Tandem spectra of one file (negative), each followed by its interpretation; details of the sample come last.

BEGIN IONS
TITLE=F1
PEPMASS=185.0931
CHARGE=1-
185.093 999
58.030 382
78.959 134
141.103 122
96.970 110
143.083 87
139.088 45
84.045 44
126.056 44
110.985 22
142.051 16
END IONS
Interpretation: Assigned ions: 143.083 C6H11N2O2-, 141.103 C7H13N2O-, 58.030 C2H4NO-. Composition C8H13N2O3-; not identified further. (p = 1.00). CE 27.5.

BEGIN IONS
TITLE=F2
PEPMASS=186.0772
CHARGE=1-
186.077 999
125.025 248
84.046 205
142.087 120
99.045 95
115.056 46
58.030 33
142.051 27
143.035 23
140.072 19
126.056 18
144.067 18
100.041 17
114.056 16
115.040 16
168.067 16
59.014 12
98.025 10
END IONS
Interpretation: Fragments: 142.087 C7H12NO2-, 142.051 C6H8NO3-, 125.025 C6H5O3-, 99.045 C5H7O2-, 84.046 C4H6NO-, 58.030 C2H4NO-. Composition C8H12NO4-; not identified further. (p = 0.99). CE 27.5.

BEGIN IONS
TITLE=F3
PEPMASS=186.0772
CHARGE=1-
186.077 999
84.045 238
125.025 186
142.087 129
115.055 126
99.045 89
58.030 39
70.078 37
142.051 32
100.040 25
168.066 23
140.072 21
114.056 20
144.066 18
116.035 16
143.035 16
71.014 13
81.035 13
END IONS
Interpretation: Composition C8H12NO4-; not identified further. (p = 0.99). CE 27.5.

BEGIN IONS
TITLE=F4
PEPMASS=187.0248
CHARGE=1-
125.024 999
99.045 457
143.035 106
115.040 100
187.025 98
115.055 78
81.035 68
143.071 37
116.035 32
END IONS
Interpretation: Ion C7H7O6-, likely [M-H]- of C7H8O6; structure open. (p = 0.97). CE 27.5.

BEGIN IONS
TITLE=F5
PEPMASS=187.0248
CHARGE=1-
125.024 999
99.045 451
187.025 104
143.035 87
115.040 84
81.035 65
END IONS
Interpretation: Fragment formulas: 143.035 C6H7O4-, 125.024 C6H5O3-, 115.040 C5H7O3-, 99.045 C5H7O2-. Ion C7H7O6-, likely [M-H]- of C7H8O6; structure open. (p = 0.99). CE 27.5.

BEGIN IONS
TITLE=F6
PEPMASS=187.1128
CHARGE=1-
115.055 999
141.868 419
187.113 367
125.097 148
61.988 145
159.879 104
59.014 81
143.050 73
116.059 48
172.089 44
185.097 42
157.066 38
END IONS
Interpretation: Composition C13H15O-; not identified further. (p = 0.99). CE 27.5.

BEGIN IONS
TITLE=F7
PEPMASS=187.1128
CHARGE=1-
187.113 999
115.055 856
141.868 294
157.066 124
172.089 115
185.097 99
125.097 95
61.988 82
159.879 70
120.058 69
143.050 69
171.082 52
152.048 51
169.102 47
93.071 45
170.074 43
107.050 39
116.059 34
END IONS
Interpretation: Composition C13H15O-; not identified further. (p = 0.99). CE 27.5.

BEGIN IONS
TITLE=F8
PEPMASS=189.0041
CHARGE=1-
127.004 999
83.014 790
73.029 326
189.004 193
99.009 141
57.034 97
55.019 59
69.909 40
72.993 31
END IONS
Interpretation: Ion C6H5O7-, likely [M-H]- of C6H6O7; structure open. Class: Carboxylic acids and derivatives. (p = 1.00). CE 27.5.
Ranked candidates for C6H6O7 [M-H]-: Hydroxycitric acid lactone, O=C1CC(O)(C(=O)O)C(C(=O)O)O1: 19%; 2-hydroxy-5-oxooxolane-2,3-dicarboxylic acid, O=C1CC(C(=O)O)C(O)(C(=O)O)O1: 6%; other: 75%

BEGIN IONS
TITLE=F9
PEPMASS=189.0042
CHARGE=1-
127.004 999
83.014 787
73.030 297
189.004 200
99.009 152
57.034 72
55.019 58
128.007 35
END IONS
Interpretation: Ion C6H5O7-, likely [M-H]- of C6H6O7; structure open. Class: Carboxylic acids and derivatives. (p = 1.00). CE 27.5.
Ranked candidates for C6H6O7 [M-H]-: Hydroxycitric acid lactone, O=C1CC(O)(C(=O)O)C(C(=O)O)O1: 19%; 2-hydroxy-5-oxooxolane-2,3-dicarboxylic acid, O=C1CC(C(=O)O)C(O)(C(=O)O)O1: 6%; other: 75%

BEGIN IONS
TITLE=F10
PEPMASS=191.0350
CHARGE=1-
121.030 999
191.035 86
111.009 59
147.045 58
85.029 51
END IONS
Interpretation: Peaks explained: 147.045 C9H7O2-, 121.030 C7H5O2-, 111.009 C5H3O3-. Ion C10H7O4-, likely [M-H]- of C10H8O4; structure open. (p = 0.96). CE 27.5.

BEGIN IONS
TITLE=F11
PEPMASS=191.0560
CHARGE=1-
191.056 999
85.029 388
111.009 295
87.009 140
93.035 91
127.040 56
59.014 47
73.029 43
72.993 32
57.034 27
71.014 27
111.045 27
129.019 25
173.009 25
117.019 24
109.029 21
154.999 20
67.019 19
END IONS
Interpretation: Tentative: Quinic acid (C7H12O6, [M-H]-), O=C(O)C1(O)CC(O)C(O)C(O)C1, or a close isomer. Belongs to Organic oxygen compounds / Organooxygen compounds. CE 27.5.

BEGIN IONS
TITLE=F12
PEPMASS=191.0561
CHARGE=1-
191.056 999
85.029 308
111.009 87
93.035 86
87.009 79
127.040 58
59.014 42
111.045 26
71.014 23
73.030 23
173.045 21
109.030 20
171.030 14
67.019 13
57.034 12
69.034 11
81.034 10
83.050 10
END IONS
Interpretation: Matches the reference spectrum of Quinic acid. Formula C7H12O6, ion [M-H]-, structure O=C(O)C1(O)CC(O)C(O)C(O)C1. Stereochemistry is not determined. (Organic oxygen compounds / Organooxygen compounds). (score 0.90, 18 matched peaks). CE 27.5.

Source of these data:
Study organism: Calliandra haematocephala
Instrument: Q Exactive
Dataset: Reference metabolome of Calliandra haematocephala, several tissues, redundant spectra removed
